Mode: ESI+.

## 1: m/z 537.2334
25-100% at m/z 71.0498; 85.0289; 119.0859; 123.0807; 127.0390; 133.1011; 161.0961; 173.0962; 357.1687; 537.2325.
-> Tentative composition C27H37O11+. Elutes at 5.7 min.
Fragment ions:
  m/z 71.0498 C4H7O+
  m/z 85.0289 C4H5O2+
  m/z 119.0859 C9H11+
  m/z 123.0807 C8H11O+
  m/z 127.0390 C6H7O3+
  m/z 133.1011 C10H13+
  m/z 161.0961 C11H13O+
  m/z 173.0962 C12H13O+
  m/z 357.1687 C21H25O5+
  m/z 537.2325 C27H37O11+ (precursor)

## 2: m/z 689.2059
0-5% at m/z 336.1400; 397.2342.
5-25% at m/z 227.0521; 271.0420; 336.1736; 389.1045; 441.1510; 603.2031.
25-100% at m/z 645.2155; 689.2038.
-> Ion C31H38NaO16+, likely [M+Na]+ of C31H38O16; structure open. Elutes at 4.9 min.
Fragment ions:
  m/z 227.0521 C8H12NaO6+
  m/z 271.0420 C9H12NaO8+
  m/z 336.1736 C22H24O3+•
  m/z 389.1045 C14H22NaO11+
  m/z 397.2342 C23H34NaO4+
  m/z 441.1510 C22H26NaO8+
  m/z 603.2031 C28H36NaO13+ loss of C3H2O3
  m/z 645.2155 C30H38NaO14+ loss of CO2
  m/z 689.2038 C31H38NaO16+ (precursor)

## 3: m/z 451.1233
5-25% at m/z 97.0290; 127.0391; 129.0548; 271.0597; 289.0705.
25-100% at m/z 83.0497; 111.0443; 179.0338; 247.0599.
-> The ion is C21H23O11+. Elutes at 3.4 min.
Fragment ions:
  m/z 83.0497 C5H7O+
  m/z 97.0290 C5H5O2+
  m/z 111.0443 C6H7O2+
  m/z 127.0391 C6H7O3+
  m/z 129.0548 C6H9O3+
  m/z 179.0338 C9H7O4+
  m/z 247.0599 C13H11O5+
  m/z 271.0597 C15H11O5+
  m/z 289.0705 C15H13O6+

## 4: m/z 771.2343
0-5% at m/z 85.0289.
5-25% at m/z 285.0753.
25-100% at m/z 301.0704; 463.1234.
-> Ion C34H43O20+, likely [M+H]+ of C34H42O20; structure open. Class: Flavonoids. Elutes at 4.7 min.
Fragment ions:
  m/z 85.0289 C4H5O2+
  m/z 285.0753 C16H13O5+
  m/z 301.0704 C16H13O6+
  m/z 463.1234 C22H23O11+

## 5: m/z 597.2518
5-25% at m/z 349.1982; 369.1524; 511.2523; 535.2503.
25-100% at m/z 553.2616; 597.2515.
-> Ion C27H42NaO13+, likely [M+Na]+ of C27H42O13; structure open. Elutes at 5.6 min.
Fragment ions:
  m/z 349.1982 C18H30NaO5+
  m/z 369.1524 C16H26NaO8+
  m/z 511.2523 C24H40NaO10+ loss of C3H2O3
  m/z 535.2503 C26H40NaO10+ loss of CH2O3
  m/z 553.2616 C26H42NaO11+ loss of CO2
  m/z 597.2515 C27H42NaO13+ (precursor)

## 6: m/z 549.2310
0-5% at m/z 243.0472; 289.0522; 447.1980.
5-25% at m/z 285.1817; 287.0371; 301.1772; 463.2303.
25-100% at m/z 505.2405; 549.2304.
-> Ion C26H38NaO11+, likely [M+Na]+ of C26H38O11; structure open. Elutes at 6.3 min.
Fragment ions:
  m/z 243.0472 C8H12NaO7+
  m/z 285.1817 C17H26NaO2+
  m/z 287.0371 C9H12NaO9+
  m/z 289.0522 C9H14NaO9+
  m/z 301.1772 C17H26NaO3+
  m/z 447.1980 C22H32NaO8+
  m/z 463.2303 C23H36NaO8+ loss of C3H2O3
  m/z 505.2405 C25H38NaO9+ loss of CO2
  m/z 549.2304 C26H38NaO11+ (precursor)

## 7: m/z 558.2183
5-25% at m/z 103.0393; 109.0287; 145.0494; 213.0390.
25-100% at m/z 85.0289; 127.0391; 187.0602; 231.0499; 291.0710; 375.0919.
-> Ion C25H36NO13+, likely [M+NH4]+ of C25H32O13; structure open. Elutes at 6.2 min.
Fragment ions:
  m/z 85.0289 C4H5O2+
  m/z 103.0393 C4H7O3+
  m/z 109.0287 C6H5O2+
  m/z 127.0391 C6H7O3+
  m/z 145.0494 C6H9O4+
  m/z 187.0602 C8H11O5+
  m/z 213.0390 C9H9O6+
  m/z 231.0499 C9H11O7+
  m/z 291.0710 C11H15O9+
  m/z 375.0919 C15H19O11+

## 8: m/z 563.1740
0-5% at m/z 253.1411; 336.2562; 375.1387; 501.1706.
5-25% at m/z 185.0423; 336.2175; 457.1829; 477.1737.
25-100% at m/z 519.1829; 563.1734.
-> Ion C25H32NaO13+, likely [M+Na]+ of C25H32O13; structure open. Elutes at 6.3 min.
Fragment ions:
  m/z 185.0423 C6H10NaO5+
  m/z 253.1411 C12H22NaO4+
  m/z 457.1829 C23H30NaO8+
  m/z 477.1737 C22H30NaO10+ loss of C3H2O3
  m/z 519.1829 C24H32NaO11+ loss of CO2
  m/z 563.1734 C25H32NaO13+ (precursor)

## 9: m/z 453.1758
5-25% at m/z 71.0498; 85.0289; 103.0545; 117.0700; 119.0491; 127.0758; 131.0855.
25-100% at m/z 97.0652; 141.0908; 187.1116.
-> The ion is C22H29O10+. Elutes at 5.6 min.
Fragment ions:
  m/z 71.0498 C4H7O+
  m/z 85.0289 C4H5O2+
  m/z 97.0652 C6H9O+
  m/z 103.0545 C8H7+
  m/z 117.0700 C9H9+
  m/z 119.0491 C8H7O+
  m/z 127.0758 C7H11O2+
  m/z 131.0855 C10H11+
  m/z 141.0908 C8H13O2+
  m/z 187.1116 C13H15O+

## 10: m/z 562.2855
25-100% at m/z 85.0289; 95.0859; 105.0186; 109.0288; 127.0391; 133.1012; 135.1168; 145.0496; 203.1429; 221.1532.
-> Ion C26H44NO12+, likely [M+NH4]+ of C26H40O12; structure open. Elutes at 5.1 min.
Fragment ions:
  m/z 85.0289 C4H5O2+
  m/z 95.0859 C7H11+
  m/z 105.0186 C3H5O4+
  m/z 109.0288 C6H5O2+
  m/z 127.0391 C6H7O3+
  m/z 133.1012 C10H13+
  m/z 135.1168 C10H15+
  m/z 145.0496 C6H9O4+
  m/z 203.1429 C14H19O+
  m/z 221.1532 C14H21O2+

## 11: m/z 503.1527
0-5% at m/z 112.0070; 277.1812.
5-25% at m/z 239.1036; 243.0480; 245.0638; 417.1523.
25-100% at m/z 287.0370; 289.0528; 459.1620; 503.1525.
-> Ion C23H28NaO11+, likely [M+Na]+ of C23H28O11; structure open. Elutes at 5.4 min.
Fragment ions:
  m/z 239.1036 C14H16NaO2+
  m/z 243.0480 C8H12NaO7+
  m/z 245.0638 C8H14NaO7+
  m/z 277.1812 C17H25O3+
  m/z 287.0370 C9H12NaO9+
  m/z 289.0528 C9H14NaO9+
  m/z 417.1523 C20H26NaO8+ loss of C3H2O3
  m/z 459.1620 C22H28NaO9+ loss of CO2
  m/z 503.1525 C23H28NaO11+ (precursor)

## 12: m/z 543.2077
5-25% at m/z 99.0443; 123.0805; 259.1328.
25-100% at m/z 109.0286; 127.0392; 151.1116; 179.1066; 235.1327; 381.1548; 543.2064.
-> The ion is C25H35O13+. Elutes at 6.4 min.
Fragment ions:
  m/z 99.0443 C5H7O2+
  m/z 109.0286 C6H5O2+
  m/z 123.0805 C8H11O+
  m/z 127.0392 C6H7O3+
  m/z 151.1116 C10H15O+
  m/z 179.1066 C11H15O2+
  m/z 235.1327 C14H19O3+
  m/z 259.1328 C16H19O3+
  m/z 381.1548 C19H25O8+
  m/z 543.2064 C25H35O13+ (precursor)

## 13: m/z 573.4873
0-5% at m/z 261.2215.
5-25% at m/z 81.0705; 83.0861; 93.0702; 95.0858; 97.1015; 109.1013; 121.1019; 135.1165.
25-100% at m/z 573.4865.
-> The ion is C37H65O4+. Class: Glycerolipids. Elutes at 6.3 min.
Fragment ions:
  m/z 81.0705 C6H9+
  m/z 83.0861 C6H11+
  m/z 93.0702 C7H9+
  m/z 95.0858 C7H11+
  m/z 97.1015 C7H13+
  m/z 109.1013 C8H13+
  m/z 121.1019 C9H13+
  m/z 135.1165 C10H15+
  m/z 261.2215 C18H29O+
  m/z 573.4865 C37H65O4+ (precursor)

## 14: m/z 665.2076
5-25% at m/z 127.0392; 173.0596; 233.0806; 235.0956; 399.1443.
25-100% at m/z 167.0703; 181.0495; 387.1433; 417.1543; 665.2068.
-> Ion C31H37O16+, likely [M+H]+ of C31H36O16; structure open. Class: Lignan glycosides. Elutes at 4.6 min.
Fragment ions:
  m/z 127.0392 C6H7O3+
  m/z 167.0703 C9H11O3+
  m/z 173.0596 C11H9O2+
  m/z 181.0495 C9H9O4+
  m/z 233.0806 C13H13O4+
  m/z 235.0956 C13H15O4+
  m/z 387.1433 C21H23O7+
  m/z 399.1443 C22H23O7+
  m/z 417.1543 C22H25O8+
  m/z 665.2068 C31H37O16+ (precursor)

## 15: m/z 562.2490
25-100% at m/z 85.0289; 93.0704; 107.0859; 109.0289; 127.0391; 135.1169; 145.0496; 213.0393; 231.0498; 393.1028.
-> Ion C25H40NO13+, likely [M+NH4]+ of C25H36O13; structure open. Class: Prenol lipids. Elutes at 6.3 min.
Fragment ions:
  m/z 85.0289 C4H5O2+
  m/z 93.0704 C7H9+
  m/z 107.0859 C8H11+
  m/z 109.0289 C6H5O2+
  m/z 127.0391 C6H7O3+
  m/z 135.1169 C10H15+
  m/z 145.0496 C6H9O4+
  m/z 213.0393 C9H9O6+
  m/z 231.0498 C9H11O7+
  m/z 393.1028 C15H21O12+

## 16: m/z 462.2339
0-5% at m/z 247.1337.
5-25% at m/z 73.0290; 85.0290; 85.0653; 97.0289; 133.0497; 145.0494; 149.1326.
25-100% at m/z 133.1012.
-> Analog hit: Rosarin | OCC1OC(OCC2OC(OCC=Cc3ccccc3)C(O)C(O)C2O)C(O)C1O | [M+NH4]+ | delta +16.0313 | +CH4. Ion C21H36NO10+, neutral C21H32O10. The formula is firmer than the structure. Elutes at 5.1 min.
Fragment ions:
  m/z 73.0290 C3H5O2+
  m/z 85.0290 C4H5O2+
  m/z 85.0653 C5H9O+
  m/z 97.0289 C5H5O2+
  m/z 133.0497 C5H9O4+
  m/z 133.1012 C10H13+
  m/z 145.0494 C6H9O4+
  m/z 247.1337 C15H19O3+

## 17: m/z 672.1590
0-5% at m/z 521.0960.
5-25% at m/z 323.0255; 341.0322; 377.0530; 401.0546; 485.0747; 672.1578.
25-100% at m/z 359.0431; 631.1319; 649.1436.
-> Unassigned. Elutes at 5.3 min.

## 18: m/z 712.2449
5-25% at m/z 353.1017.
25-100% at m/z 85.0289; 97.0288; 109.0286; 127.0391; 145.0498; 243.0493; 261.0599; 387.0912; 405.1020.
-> Ion C32H42NO17+, likely [M+NH4]+ of C32H38O17; structure open. Elutes at 4.5 min.
Fragment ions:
  m/z 85.0289 C4H5O2+
  m/z 97.0288 C5H5O2+
  m/z 109.0286 C6H5O2+
  m/z 127.0391 C6H7O3+
  m/z 145.0498 C6H9O4+
  m/z 243.0493 C10H11O7+
  m/z 261.0599 C10H13O8+
  m/z 353.1017 C20H17O6+
  m/z 387.0912 C16H19O11+
  m/z 405.1020 C16H21O12+

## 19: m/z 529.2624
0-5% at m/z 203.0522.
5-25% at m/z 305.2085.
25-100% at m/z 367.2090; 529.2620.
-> Ion C24H42NaO11+, likely [M+Na]+ of C24H42O11; structure open. Elutes at 4.7 min.
Fragment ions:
  m/z 203.0522 C6H12NaO6+
  m/z 305.2085 C17H30NaO3+
  m/z 367.2090 C18H32NaO6+
  m/z 529.2620 C24H42NaO11+ (precursor)

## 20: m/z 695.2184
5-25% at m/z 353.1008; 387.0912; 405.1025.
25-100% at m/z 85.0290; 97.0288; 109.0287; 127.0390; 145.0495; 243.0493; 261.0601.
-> The ion is C32H39O17+. Elutes at 4.4 min.
Fragment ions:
  m/z 85.0290 C4H5O2+
  m/z 97.0288 C5H5O2+
  m/z 109.0287 C6H5O2+
  m/z 127.0390 C6H7O3+
  m/z 145.0495 C6H9O4+
  m/z 243.0493 C10H11O7+
  m/z 261.0601 C10H13O8+
  m/z 353.1008 C20H17O6+
  m/z 387.0912 C16H19O11+
  m/z 405.1025 C16H21O12+

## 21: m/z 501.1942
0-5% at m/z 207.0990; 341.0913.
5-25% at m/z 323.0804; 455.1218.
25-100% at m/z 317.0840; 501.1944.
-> Ion C21H34NaO12+, likely [M+Na]+ of C21H34O12; structure open. Elutes at 4.1 min.
Ranked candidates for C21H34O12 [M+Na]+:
  0.24 CC(C)(O)C1CC=C(C(=O)OC2OC(COC3OCC(O)C(O)C3O)C(O)C(O)C2O)CC1
  0.06 CC(C)(O)C1CC=C(C(=O)OC2OC(COC3OCC(O)(CO)C3O)C(O)C(O)C2O)CC1 (in silico)
  0.70 not listed
Fragment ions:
  m/z 207.0990 C10H16NaO3+
  m/z 317.0840 C11H18NaO9+
  m/z 501.1944 C21H34NaO12+ (precursor)

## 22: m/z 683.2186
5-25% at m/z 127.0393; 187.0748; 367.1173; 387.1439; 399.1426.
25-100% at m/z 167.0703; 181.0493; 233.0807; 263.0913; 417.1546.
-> Ion C31H39O17+, likely [M+H]+ of C31H38O17; structure open. Class: Lignan glycosides. Elutes at 4.6 min.
Fragment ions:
  m/z 127.0393 C6H7O3+
  m/z 167.0703 C9H11O3+
  m/z 181.0493 C9H9O4+
  m/z 187.0748 C12H11O2+
  m/z 233.0807 C13H13O4+
  m/z 263.0913 C14H15O5+
  m/z 367.1173 C21H19O6+
  m/z 387.1439 C21H23O7+
  m/z 399.1426 C22H23O7+
  m/z 417.1546 C22H25O8+

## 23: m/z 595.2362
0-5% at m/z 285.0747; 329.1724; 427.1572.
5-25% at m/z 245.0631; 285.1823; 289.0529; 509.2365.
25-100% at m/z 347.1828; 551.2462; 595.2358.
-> Ion C27H40NaO13+, likely [M+Na]+ of C27H40O13; structure open. Elutes at 5.7 min.
Fragment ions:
  m/z 245.0631 C8H14NaO7+
  m/z 285.1823 C17H26NaO2+
  m/z 289.0529 C9H14NaO9+
  m/z 329.1724 C18H26NaO4+
  m/z 347.1828 C18H28NaO5+
  m/z 427.1572 C18H28NaO10+
  m/z 509.2365 C24H38NaO10+ loss of C3H2O3
  m/z 551.2462 C26H40NaO11+ loss of CO2
  m/z 595.2358 C27H40NaO13+ (precursor)

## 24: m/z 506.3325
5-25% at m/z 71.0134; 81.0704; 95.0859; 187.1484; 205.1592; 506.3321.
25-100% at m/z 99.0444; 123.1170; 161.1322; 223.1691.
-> The ion is C25H48NO9+. Elutes at 5.0 min.
Fragment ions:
  m/z 71.0134 C3H3O2+
  m/z 81.0704 C6H9+
  m/z 95.0859 C7H11+
  m/z 99.0444 C5H7O2+
  m/z 123.1170 C9H15+
  m/z 161.1322 C12H17+
  m/z 187.1484 C14H19+
  m/z 205.1592 C14H21O+
  m/z 223.1691 C14H23O2+
  m/z 506.3321 C25H48NO9+ (precursor)

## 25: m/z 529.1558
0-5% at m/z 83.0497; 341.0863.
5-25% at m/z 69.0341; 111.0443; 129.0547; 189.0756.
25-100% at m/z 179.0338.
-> The ion is C23H29O14+. Elutes at 4.2 min.
Fragment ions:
  m/z 69.0341 C4H5O+
  m/z 83.0497 C5H7O+
  m/z 111.0443 C6H7O2+
  m/z 129.0547 C6H9O3+
  m/z 179.0338 C9H7O4+
  m/z 189.0756 C8H13O5+
  m/z 341.0863 C15H17O9+

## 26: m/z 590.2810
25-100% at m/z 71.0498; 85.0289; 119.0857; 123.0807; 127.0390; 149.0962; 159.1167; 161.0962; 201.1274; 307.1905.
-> Ion C27H44NO13+, likely [M+NH4]+ of C27H40O13; structure open. Elutes at 5.7 min.
Fragment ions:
  m/z 71.0498 C4H7O+
  m/z 85.0289 C4H5O2+
  m/z 119.0857 C9H11+
  m/z 123.0807 C8H11O+
  m/z 127.0390 C6H7O3+
  m/z 149.0962 C10H13O+
  m/z 159.1167 C12H15+
  m/z 161.0962 C11H13O+
  m/z 201.1274 C14H17O+
  m/z 307.1905 C18H27O4+

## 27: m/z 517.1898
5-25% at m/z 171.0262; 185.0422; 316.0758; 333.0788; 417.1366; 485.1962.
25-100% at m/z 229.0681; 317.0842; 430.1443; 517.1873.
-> Ion C21H34NaO13+, likely [M+Na]+ of C21H34O13; structure open. Elutes at 4.4 min.
Fragment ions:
  m/z 171.0262 C5H8NaO5+
  m/z 185.0422 C6H10NaO5+
  m/z 229.0681 C8H14NaO6+
  m/z 317.0842 C11H18NaO9+
  m/z 333.0788 C11H18NaO10+
  m/z 417.1366 C16H26NaO11+
  m/z 430.1443 C17H27NaO11+•
  m/z 517.1873 C21H34NaO13+ (precursor)

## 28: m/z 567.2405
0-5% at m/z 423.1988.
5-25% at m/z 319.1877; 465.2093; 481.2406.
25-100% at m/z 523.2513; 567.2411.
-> Ion C26H40NaO12+, likely [M+Na]+ of C26H40O12; structure open. Elutes at 5.1 min.
Fragment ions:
  m/z 319.1877 C17H28NaO4+
  m/z 423.1988 C20H32NaO8+
  m/z 465.2093 C22H34NaO9+
  m/z 481.2406 C23H38NaO9+ loss of C3H2O3
  m/z 523.2513 C25H40NaO10+ loss of CO2
  m/z 567.2411 C26H40NaO12+ (precursor)

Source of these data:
Organism or sample type: Leucanthemum
MS platform: Orbitrap Fusion
Setting: botanical garden, adult live plants
Material: stem
Data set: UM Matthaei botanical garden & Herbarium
